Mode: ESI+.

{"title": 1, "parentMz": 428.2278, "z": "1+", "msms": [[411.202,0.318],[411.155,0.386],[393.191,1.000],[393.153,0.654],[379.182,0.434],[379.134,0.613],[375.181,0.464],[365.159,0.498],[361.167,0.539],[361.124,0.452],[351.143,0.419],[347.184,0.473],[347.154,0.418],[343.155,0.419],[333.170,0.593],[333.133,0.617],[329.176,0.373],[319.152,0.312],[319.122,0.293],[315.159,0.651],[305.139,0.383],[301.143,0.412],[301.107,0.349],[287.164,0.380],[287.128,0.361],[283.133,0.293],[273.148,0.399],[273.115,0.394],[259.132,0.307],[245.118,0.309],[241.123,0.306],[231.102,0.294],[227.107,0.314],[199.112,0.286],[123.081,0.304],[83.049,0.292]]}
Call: Ion formula C21H34NO8+; adduct and structure open. Another ion of the same compound would help confirm this. Elutes at 7.1 min.
Assigned peaks: 83.049 C5H7O+ | 123.081 C8H11O+ | 199.112 C14H15O+ | 227.107 C15H15O2+ | 231.102 C14H15O3+ | 283.133 C18H19O3+ | 287.164 C18H23O3+ | 301.143 C18H21O4+ | 315.159 C19H23O4+ | 329.176 C20H25O4+ (CH9NO4 lost) | 333.133 C18H21O6+ (C3H13NO2 lost) | 333.170 C19H25O5+ (C2H9NO3 lost) | 343.155 C20H23O5+ (CH11NO3 lost) | 351.143 C18H23O7+ (C3H11NO lost) | 365.159 C19H25O7+ (C2H9NO lost) | 375.181 C21H27O6+ (2 H2O + NH3 lost) | 393.191 C21H29O7+ (H2O + NH3 lost) | 411.202 C21H31O8+ (NH3 lost)

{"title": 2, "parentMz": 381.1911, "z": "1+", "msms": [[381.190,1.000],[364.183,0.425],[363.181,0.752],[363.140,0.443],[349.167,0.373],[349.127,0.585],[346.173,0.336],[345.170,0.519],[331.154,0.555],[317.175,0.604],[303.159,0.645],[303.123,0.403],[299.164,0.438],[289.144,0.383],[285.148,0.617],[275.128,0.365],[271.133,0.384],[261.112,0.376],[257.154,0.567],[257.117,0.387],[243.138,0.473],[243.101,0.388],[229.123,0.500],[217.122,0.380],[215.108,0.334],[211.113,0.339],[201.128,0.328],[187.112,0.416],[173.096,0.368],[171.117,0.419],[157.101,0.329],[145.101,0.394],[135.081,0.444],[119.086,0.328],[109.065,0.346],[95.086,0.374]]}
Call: Ion C20H29O7+, likely [M+H]+ of C20H28O7; structure open. Elutes at 7.1 min.
Assigned peaks: 95.086 C7H11+ | 109.065 C7H9O+ | 119.086 C9H11+ | 135.081 C9H11O+ | 145.101 C11H13+ | 157.101 C12H13+ | 171.117 C13H15+ | 173.096 C12H13O+ | 187.112 C13H15O+ | 201.128 C14H17O+ | 215.108 C14H15O2+ | 217.122 C14H17O2+ | 229.123 C15H17O2+ | 243.138 C16H19O2+ | 257.154 C17H21O2+ | 261.112 C15H17O4+ | 271.133 C17H19O3+ | 275.128 C16H19O4+ | 285.148 C18H21O3+ (C2H8O4 lost) | 289.144 C17H21O4+ (C3H8O3 lost) | 299.164 C19H23O3+ (CH6O4 lost) | 303.123 C17H19O5+ (C3H10O2 lost) | 303.159 C18H23O4+ (C2H6O3 lost) | 317.175 C19H25O4+ (CH2O2 + H2O lost) | 331.154 C19H23O5+ (CH6O2 lost) | 345.170 C20H25O5+ (2 H2O lost) | 363.181 C20H27O6+ (H2O lost) | 381.190 C20H29O7+ precursor

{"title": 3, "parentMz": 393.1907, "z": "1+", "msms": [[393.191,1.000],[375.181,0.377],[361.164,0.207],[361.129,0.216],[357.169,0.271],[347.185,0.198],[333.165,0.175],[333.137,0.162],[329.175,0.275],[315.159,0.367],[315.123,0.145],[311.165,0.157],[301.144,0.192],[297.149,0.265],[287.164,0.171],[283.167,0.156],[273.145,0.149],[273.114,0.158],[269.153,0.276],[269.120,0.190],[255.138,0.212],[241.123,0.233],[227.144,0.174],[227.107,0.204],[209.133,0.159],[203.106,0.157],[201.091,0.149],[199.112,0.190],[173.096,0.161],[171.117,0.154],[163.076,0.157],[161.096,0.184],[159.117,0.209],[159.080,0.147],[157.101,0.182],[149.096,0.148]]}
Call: Ion formula C21H29O7+; adduct and structure open. Elutes at 7.2 min.
Assigned peaks: 149.096 C10H13O+ | 157.101 C12H13+ | 159.080 C11H11O+ | 159.117 C12H15+ | 161.096 C11H13O+ | 163.076 C10H11O2+ | 171.117 C13H15+ | 173.096 C12H13O+ | 199.112 C14H15O+ | 201.091 C13H13O2+ | 203.106 C13H15O2+ | 209.133 C16H17+ | 227.107 C15H15O2+ | 227.144 C16H19O+ | 241.123 C16H17O2+ | 255.138 C17H19O2+ | 269.153 C18H21O2+ | 287.164 C18H23O3+ | 297.149 C19H21O3+ (C2H8O4 lost) | 301.144 C18H21O4+ (C3H8O3 lost) | 311.165 C20H23O3+ (CH6O4 lost) | 315.123 C18H19O5+ (C3H10O2 lost) | 315.159 C19H23O4+ (C2H6O3 lost) | 329.175 C20H25O4+ (CH2O2 + H2O lost) | 347.185 C20H27O5+ (CH2O2 lost) | 357.169 C21H25O5+ (2 H2O lost) | 361.164 C20H25O6+ (CH4O lost) | 375.181 C21H27O6+ (H2O lost) | 393.191 C21H29O7+ precursor

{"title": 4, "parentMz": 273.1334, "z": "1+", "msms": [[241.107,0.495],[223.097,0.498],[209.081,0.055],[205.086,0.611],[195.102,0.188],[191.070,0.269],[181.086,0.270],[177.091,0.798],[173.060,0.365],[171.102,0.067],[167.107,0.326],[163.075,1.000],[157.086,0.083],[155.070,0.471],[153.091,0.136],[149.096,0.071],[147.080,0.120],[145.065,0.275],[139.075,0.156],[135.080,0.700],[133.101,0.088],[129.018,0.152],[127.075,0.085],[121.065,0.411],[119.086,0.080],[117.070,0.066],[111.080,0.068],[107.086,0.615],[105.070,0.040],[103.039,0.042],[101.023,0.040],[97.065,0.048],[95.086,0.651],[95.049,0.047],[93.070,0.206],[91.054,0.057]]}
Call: Ion formula C13H21O6+; adduct and structure open. Elutes at 7.2 min.
Assigned peaks: 91.054 C7H7+ | 93.070 C7H9+ | 95.049 C6H7O+ | 95.086 C7H11+ | 97.065 C6H9O+ | 103.039 C4H7O3+ | 107.086 C8H11+ | 111.080 C7H11O+ | 117.070 C9H9+ | 119.086 C9H11+ | 121.065 C8H9O+ | 127.075 C7H11O2+ | 129.018 C5H5O4+ | 133.101 C10H13+ | 135.080 C9H11O+ | 139.075 C8H11O2+ | 145.065 C10H9O+ | 147.080 C10H11O+ | 149.096 C10H13O+ | 153.091 C9H13O2+ | 155.070 C8H11O3+ | 157.086 C8H13O3+ | 163.075 C10H11O2+ | 167.107 C10H15O2+ | 171.102 C9H15O3+ | 173.060 C11H9O2+ | 177.091 C11H13O2+ (C2H8O4 lost) | 181.086 C10H13O3+ (C3H8O3 lost) | 191.070 C11H11O3+ (C2H10O3 lost) | 195.102 C11H15O3+ (C2H6O3 lost) | 205.086 C12H13O3+ (CH8O3 lost) | 209.081 C11H13O4+ (C2H8O2 lost) | 223.097 C12H15O4+ (CH6O2 lost) | 241.107 C12H17O5+ (CH4O lost)

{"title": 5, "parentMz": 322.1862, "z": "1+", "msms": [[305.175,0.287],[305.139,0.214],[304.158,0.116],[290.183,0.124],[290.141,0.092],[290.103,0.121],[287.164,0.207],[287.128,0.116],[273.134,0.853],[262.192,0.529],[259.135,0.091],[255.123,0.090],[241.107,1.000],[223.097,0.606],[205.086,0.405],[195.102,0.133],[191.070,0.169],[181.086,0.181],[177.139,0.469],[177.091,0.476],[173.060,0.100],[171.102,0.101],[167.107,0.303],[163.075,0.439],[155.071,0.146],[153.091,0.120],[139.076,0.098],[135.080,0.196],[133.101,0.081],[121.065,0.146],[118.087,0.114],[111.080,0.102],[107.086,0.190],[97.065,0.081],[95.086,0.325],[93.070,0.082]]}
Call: Ion C14H28NO7+, likely [M+NH4]+ of C14H24O7; structure open. Elutes at 7.2 min.
Assigned peaks: 93.070 C7H9+ | 95.086 C7H11+ | 97.065 C6H9O+ | 107.086 C8H11+ | 111.080 C7H11O+ | 121.065 C8H9O+ | 133.101 C10H13+ | 135.080 C9H11O+ | 139.076 C8H11O2+ | 153.091 C9H13O2+ | 155.071 C8H11O3+ | 163.075 C10H11O2+ | 167.107 C10H15O2+ | 171.102 C9H15O3+ | 173.060 C11H9O2+ | 177.091 C11H13O2+ | 191.070 C11H11O3+ | 195.102 C11H15O3+ | 205.086 C12H13O3+ | 223.097 C12H15O4+ (C2H13NO3 lost) | 241.107 C12H17O5+ (C2H11NO2 lost) | 255.123 C13H19O5+ (CH9NO2 lost) | 273.134 C13H21O6+ (CH7NO lost)

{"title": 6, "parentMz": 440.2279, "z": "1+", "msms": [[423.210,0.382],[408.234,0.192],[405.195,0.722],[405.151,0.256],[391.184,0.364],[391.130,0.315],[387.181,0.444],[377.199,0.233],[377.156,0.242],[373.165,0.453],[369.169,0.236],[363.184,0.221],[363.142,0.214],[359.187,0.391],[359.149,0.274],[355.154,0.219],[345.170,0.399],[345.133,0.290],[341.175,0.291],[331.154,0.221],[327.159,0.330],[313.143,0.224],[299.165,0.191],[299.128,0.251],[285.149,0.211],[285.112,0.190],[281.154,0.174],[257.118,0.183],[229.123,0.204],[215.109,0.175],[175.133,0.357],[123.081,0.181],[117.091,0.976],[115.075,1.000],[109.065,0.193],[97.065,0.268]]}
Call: Ion C22H34NO8+, likely [M+NH4]+ of C22H30O8; structure open. Elutes at 7.2 min.
Assigned peaks: 97.065 C6H9O+ | 109.065 C7H9O+ | 115.075 C6H11O2+ | 117.091 C6H13O2+ | 123.081 C8H11O+ | 175.133 C9H19O3+ | 229.123 C15H17O2+ | 281.154 C19H21O2+ | 299.165 C19H23O3+ | 313.143 C19H21O4+ | 327.159 C20H23O4+ | 331.154 C19H23O5+ | 341.175 C21H25O4+ (CH9NO4 lost) | 345.133 C19H21O6+ (C3H13NO2 lost) | 345.170 C20H25O5+ (C2H9NO3 lost) | 355.154 C21H23O5+ (CH11NO3 lost) | 359.149 C20H23O6+ (C2H11NO2 lost) | 369.169 C22H25O5+ (H9NO3 lost) | 373.165 C21H25O6+ (CH9NO2 lost) | 387.181 C22H27O6+ (2 H2O + NH3 lost)

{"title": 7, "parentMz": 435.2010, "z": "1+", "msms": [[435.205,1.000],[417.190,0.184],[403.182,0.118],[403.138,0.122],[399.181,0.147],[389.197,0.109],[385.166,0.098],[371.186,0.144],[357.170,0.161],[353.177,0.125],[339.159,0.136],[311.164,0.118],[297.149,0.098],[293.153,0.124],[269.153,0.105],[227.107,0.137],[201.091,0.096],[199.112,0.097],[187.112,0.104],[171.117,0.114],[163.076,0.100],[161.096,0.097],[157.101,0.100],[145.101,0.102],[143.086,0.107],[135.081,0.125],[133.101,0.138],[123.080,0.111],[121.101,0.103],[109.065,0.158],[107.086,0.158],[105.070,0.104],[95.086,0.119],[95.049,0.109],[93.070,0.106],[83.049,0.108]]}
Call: No confident match or formula. Elutes at 7.2 min.

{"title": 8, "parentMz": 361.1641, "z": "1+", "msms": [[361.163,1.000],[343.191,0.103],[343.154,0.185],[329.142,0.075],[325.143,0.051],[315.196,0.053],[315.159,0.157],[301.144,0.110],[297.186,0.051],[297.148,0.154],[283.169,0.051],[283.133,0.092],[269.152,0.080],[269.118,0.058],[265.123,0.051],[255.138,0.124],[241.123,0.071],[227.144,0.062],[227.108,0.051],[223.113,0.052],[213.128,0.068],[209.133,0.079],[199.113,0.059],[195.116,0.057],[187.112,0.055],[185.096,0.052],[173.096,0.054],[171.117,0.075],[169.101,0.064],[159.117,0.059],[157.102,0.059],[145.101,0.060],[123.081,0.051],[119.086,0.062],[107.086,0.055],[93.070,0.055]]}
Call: Ion formula C20H25O6+; adduct and structure open. Elutes at 7.2 min.
Assigned peaks: 93.070 C7H9+ | 107.086 C8H11+ | 119.086 C9H11+ | 123.081 C8H11O+ | 145.101 C11H13+ | 157.102 C12H13+ | 159.117 C12H15+ | 169.101 C13H13+ | 171.117 C13H15+ | 173.096 C12H13O+ | 185.096 C13H13O+ | 187.112 C13H15O+ | 195.116 C15H15+ | 199.113 C14H15O+ | 209.133 C16H17+ | 213.128 C15H17O+ | 227.108 C15H15O2+ | 227.144 C16H19O+ | 241.123 C16H17O2+ | 255.138 C17H19O2+ | 265.123 C18H17O2+ (C2H8O4 lost) | 269.118 C17H17O3+ (C3H8O3 lost) | 283.133 C18H19O3+ (C2H6O3 lost) | 283.169 C19H23O2+ (CH2O4 lost) | 297.148 C19H21O3+ (CH2O2 + H2O lost) | 301.144 C18H21O4+ (C2H4O2 lost) | 315.159 C19H23O4+ (CH2O2 lost) | 325.143 C20H21O4+ (2 H2O lost) | 343.154 C20H23O5+ (H2O lost) | 361.163 C20H25O6+ precursor

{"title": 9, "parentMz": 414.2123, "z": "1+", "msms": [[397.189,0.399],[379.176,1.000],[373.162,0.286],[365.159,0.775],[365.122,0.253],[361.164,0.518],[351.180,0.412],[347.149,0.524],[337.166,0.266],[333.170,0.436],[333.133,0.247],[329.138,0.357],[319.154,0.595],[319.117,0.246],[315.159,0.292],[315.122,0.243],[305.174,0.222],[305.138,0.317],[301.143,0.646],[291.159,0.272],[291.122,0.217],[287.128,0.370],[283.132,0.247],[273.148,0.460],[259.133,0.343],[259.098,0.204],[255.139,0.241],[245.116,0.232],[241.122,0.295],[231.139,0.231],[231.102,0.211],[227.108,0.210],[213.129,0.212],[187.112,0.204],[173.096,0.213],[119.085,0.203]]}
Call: Ion C20H32NO8+, likely [M+NH4]+ of C20H28O8; structure open. Elutes at 7.2 min.
Assigned peaks: 119.085 C9H11+ | 173.096 C12H13O+ | 187.112 C13H15O+ | 227.108 C15H15O2+ | 231.139 C15H19O2+ | 273.148 C17H21O3+ | 283.132 C18H19O3+ | 287.128 C17H19O4+ | 291.159 C17H23O4+ | 301.143 C18H21O4+ | 305.138 C17H21O5+ | 305.174 C18H25O4+ | 315.122 C18H19O5+ (C2H13NO3 lost) | 315.159 C19H23O4+ (CH9NO4 lost) | 319.117 C17H19O6+ (C3H13NO2 lost) | 319.154 C18H23O5+ (C2H9NO3 lost) | 329.138 C19H21O5+ (CH11NO3 lost) | 333.133 C18H21O6+ (C2H11NO2 lost) | 333.170 C19H25O5+ (CH7NO3 lost) | 337.166 C18H25O6+ (C2H7NO2 lost) | 347.149 C19H23O6+ (CH9NO2 lost) | 351.180 C19H27O6+ (CH5NO2 lost) | 361.164 C20H25O6+ (2 H2O + NH3 lost) | 365.159 C19H25O7+ (CH7NO lost) | 379.176 C20H27O7+ (H2O + NH3 lost)

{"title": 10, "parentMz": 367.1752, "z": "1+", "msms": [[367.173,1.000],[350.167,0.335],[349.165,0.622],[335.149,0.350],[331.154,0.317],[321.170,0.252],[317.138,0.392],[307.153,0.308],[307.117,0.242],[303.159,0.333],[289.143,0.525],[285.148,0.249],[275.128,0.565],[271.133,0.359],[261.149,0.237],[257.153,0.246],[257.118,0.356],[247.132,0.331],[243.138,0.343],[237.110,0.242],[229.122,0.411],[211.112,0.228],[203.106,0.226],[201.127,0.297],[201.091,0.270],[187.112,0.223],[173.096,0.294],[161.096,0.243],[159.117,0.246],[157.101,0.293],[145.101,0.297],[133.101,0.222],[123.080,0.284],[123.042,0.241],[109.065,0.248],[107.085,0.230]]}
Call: No annotation. Elutes at 7.3 min.

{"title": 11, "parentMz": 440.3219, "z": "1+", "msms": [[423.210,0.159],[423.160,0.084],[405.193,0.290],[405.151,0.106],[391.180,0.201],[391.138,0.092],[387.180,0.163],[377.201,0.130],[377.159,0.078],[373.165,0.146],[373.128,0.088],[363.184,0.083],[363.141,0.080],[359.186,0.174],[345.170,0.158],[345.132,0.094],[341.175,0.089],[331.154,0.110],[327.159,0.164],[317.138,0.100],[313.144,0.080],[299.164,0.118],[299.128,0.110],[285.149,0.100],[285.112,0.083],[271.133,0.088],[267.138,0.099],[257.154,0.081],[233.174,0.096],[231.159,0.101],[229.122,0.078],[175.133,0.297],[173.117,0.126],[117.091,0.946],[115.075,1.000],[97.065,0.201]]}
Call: Ion C21H46NO8+, likely [M+NH4]+ of C21H42O8; structure open. Likely class: Organooxygen compounds. Elutes at 7.3 min.
Assigned peaks: 97.065 C6H9O+ | 115.075 C6H11O2+ | 117.091 C6H13O2+ | 173.117 C9H17O3+ | 175.133 C9H19O3+ | 229.122 C15H17O2+ | 231.159 C12H23O4+ | 233.174 C12H25O4+

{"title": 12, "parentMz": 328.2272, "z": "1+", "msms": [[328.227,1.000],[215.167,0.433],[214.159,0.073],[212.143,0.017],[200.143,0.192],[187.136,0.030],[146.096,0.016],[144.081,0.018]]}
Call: Ion formula C21H30NO2+; adduct and structure open. Elutes at 7.3 min.
Assigned peaks: 144.081 C10H10N+ | 200.143 C14H18N+ | 214.159 C15H20N+ | 215.167 C15H21N+• | 328.227 C21H30NO2+ precursor

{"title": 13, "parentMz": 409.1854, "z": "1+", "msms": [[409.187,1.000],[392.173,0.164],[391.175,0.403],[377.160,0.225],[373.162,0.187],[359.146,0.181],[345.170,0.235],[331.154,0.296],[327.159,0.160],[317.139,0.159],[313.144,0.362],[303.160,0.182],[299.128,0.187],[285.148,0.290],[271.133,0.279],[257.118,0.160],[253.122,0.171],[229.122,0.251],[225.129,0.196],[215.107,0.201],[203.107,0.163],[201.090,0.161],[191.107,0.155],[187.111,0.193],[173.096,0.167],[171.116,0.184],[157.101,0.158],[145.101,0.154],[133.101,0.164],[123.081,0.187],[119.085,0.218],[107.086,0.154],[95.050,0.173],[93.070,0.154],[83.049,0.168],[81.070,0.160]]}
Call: Ion formula C21H29O8+; adduct and structure open. Elutes at 7.4 min.
Assigned peaks: 81.070 C6H9+ | 83.049 C5H7O+ | 93.070 C7H9+ | 95.050 C6H7O+ | 107.086 C8H11+ | 119.085 C9H11+ | 123.081 C8H11O+ | 133.101 C10H13+ | 145.101 C11H13+ | 157.101 C12H13+ | 171.116 C13H15+ | 173.096 C12H13O+ | 187.111 C13H15O+ | 191.107 C12H15O2+ | 201.090 C13H13O2+ | 203.107 C13H15O2+ | 215.107 C14H15O2+ | 229.122 C15H17O2+ | 257.118 C16H17O3+ | 271.133 C17H19O3+ | 285.148 C18H21O3+ | 299.128 C18H19O4+ | 303.160 C18H23O4+ | 313.144 C19H21O4+ (C2H8O4 lost) | 317.139 C18H21O5+ (C3H8O3 lost) | 327.159 C20H23O4+ (CH6O4 lost) | 331.154 C19H23O5+ (C2H6O3 lost) | 345.170 C20H25O5+ (CH2O2 + H2O lost) | 377.160 C20H25O7+ (CH4O lost) | 391.175 C21H27O7+ (H2O lost) | 409.187 C21H29O8+ precursor

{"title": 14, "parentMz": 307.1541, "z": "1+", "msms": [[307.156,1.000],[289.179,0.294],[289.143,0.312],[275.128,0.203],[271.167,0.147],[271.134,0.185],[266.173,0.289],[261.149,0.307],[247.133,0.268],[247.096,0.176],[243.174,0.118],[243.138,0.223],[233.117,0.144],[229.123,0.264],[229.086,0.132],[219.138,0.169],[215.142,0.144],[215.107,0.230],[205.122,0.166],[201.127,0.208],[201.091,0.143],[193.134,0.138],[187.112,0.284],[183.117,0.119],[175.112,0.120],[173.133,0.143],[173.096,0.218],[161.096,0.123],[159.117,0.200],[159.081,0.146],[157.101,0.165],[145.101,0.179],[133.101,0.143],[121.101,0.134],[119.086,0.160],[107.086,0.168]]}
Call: Ion formula C17H23O5+; adduct and structure open. Elutes at 7.4 min.
Assigned peaks: 107.086 C8H11+ | 119.086 C9H11+ | 121.101 C9H13+ | 133.101 C10H13+ | 145.101 C11H13+ | 157.101 C12H13+ | 159.081 C11H11O+ | 159.117 C12H15+ | 161.096 C11H13O+ | 173.096 C12H13O+ | 173.133 C13H17+ | 175.112 C12H15O+ | 183.117 C14H15+ | 187.112 C13H15O+ | 201.091 C13H13O2+ | 201.127 C14H17O+ | 205.122 C13H17O2+ | 215.107 C14H15O2+ (C3H8O3 lost) | 215.142 C15H19O+ (C2H4O4 lost) | 219.138 C14H19O2+ (C3H4O3 lost) | 229.086 C14H13O3+ (C3H10O2 lost) | 229.123 C15H17O2+ (C2H6O3 lost) | 233.117 C14H17O3+ (C3H6O2 lost) | 243.138 C16H19O2+ (CH2O2 + H2O lost) | 247.096 C14H15O4+ (C3H8O lost) | 247.133 C15H19O3+ (C2H4O2 lost) | 261.149 C16H21O3+ (CH2O2 lost) | 275.128 C16H19O4+ (CH4O lost) | 289.143 C17H21O4+ (H2O lost) | 307.156 C17H23O5+ precursor

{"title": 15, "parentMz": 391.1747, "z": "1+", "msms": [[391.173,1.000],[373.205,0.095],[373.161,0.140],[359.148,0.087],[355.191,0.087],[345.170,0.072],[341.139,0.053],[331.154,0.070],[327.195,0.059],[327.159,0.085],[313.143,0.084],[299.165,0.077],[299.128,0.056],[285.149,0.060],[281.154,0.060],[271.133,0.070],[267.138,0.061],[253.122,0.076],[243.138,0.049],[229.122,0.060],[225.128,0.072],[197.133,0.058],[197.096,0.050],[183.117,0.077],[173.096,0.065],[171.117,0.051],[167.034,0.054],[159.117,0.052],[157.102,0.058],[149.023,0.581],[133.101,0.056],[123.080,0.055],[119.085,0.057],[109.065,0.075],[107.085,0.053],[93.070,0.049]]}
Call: No confident match or formula. Elutes at 7.5 min.

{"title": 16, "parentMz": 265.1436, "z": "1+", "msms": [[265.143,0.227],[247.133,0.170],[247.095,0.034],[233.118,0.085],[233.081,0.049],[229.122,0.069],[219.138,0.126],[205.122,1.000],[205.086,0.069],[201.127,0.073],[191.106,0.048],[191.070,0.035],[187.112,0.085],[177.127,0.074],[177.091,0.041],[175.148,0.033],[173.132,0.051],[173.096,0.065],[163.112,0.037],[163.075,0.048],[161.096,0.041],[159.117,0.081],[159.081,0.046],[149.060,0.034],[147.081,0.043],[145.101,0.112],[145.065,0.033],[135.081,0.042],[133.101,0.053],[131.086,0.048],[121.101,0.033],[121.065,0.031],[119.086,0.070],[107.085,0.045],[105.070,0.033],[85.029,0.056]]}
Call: Ion formula C15H21O4+; adduct and structure open. Elutes at 7.6 min.
Assigned peaks: 85.029 C4H5O2+ | 107.085 C8H11+ | 119.086 C9H11+ | 131.086 C10H11+ | 133.101 C10H13+ | 135.081 C9H11O+ | 145.101 C11H13+ | 147.081 C10H11O+ | 159.081 C11H11O+ | 159.117 C12H15+ | 161.096 C11H13O+ | 163.075 C10H11O2+ | 173.096 C12H13O+ (C3H8O3 lost) | 173.132 C13H17+ (C2H4O4 lost) | 177.091 C11H13O2+ (C4H8O2 lost) | 177.127 C12H17O+ (C3H4O3 lost) | 187.112 C13H15O+ (C2H6O3 lost) | 191.106 C12H15O2+ (C3H6O2 lost) | 201.127 C14H17O+ (CH2O2 + H2O lost) | 205.086 C12H13O3+ (C3H8O lost) | 205.122 C13H17O2+ (C2H4O2 lost) | 219.138 C14H19O2+ (CH2O2 lost) | 229.122 C15H17O2+ (2 H2O lost) | 233.118 C14H17O3+ (CH4O lost) | 247.133 C15H19O3+ (H2O lost) | 265.143 C15H21O4+ precursor

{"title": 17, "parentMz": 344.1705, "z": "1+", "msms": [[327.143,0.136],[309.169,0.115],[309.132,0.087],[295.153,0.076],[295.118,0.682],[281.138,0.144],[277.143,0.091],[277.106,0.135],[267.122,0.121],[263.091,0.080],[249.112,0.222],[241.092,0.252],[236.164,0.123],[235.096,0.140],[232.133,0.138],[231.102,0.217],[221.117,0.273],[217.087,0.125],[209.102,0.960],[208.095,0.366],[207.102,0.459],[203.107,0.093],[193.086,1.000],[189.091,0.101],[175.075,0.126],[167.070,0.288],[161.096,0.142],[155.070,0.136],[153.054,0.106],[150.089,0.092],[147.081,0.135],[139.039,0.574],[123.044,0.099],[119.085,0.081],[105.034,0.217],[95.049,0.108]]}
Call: Ion C16H26NO7+, likely [M+NH4]+ of C16H22O7; structure open. Elutes at 7.6 min.
Assigned peaks: 95.049 C6H7O+ | 105.034 C7H5O+ | 119.085 C9H11+ | 123.044 C7H7O2+ | 139.039 C7H7O3+ | 147.081 C10H11O+ | 153.054 C8H9O3+ | 155.070 C8H11O3+ | 161.096 C11H13O+ | 167.070 C9H11O3+ | 175.075 C11H11O2+ | 189.091 C12H13O2+ | 193.086 C11H13O3+ | 203.107 C13H15O2+ | 207.102 C12H15O3+ | 209.102 C8H17O6+ | 217.087 C13H13O3+ | 221.117 C13H17O3+ | 231.102 C14H15O3+ | 232.133 C14H18NO2+ | 235.096 C13H15O4+ | 236.164 C14H22NO2+ | 249.112 C14H17O4+ (C2H9NO3 lost) | 263.091 C14H15O5+ (C2H11NO2 lost) | 267.122 C14H19O5+ (C2H7NO2 lost) | 277.106 C15H17O5+ (CH9NO2 lost) | 295.118 C15H19O6+ (CH7NO lost) | 327.143 C16H23O7+ (NH3 lost)

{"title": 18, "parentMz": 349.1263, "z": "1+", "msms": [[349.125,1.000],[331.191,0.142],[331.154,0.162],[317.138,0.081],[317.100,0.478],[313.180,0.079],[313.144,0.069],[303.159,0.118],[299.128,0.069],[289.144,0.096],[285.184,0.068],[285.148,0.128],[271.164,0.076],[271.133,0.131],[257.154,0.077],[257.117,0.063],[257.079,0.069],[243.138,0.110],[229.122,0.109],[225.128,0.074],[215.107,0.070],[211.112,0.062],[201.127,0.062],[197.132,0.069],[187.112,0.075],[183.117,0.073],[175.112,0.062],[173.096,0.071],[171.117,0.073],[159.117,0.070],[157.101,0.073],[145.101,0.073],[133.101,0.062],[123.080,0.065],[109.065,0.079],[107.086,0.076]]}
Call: Ion C16H22NaO7+, likely [M+Na]+ of C16H22O7; structure open. Another ion of the same compound would help confirm this. Elutes at 7.6 min.
Assigned peaks: 107.086 C8H11+ | 109.065 C7H9O+ | 123.080 C8H11O+ | 133.101 C10H13+ | 145.101 C11H13+ | 157.101 C12H13+ | 159.117 C12H15+ | 171.117 C13H15+ | 173.096 C12H13O+ | 175.112 C12H15O+ | 183.117 C14H15+ | 187.112 C13H15O+ | 197.132 C15H17+ | 201.127 C14H17O+ | 211.112 C15H15O+ | 215.107 C14H15O2+ | 229.122 C15H17O2+ | 257.079 C13H14NaO4+ (C3H8O3 lost) | 257.117 C16H17O3+ (H5NaO4 lost) | 317.100 C15H18NaO6+ (CH4O lost) | 349.125 C16H22NaO7+ precursor

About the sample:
Source given for the study: environmental samples
MS platform: Q Exactive
This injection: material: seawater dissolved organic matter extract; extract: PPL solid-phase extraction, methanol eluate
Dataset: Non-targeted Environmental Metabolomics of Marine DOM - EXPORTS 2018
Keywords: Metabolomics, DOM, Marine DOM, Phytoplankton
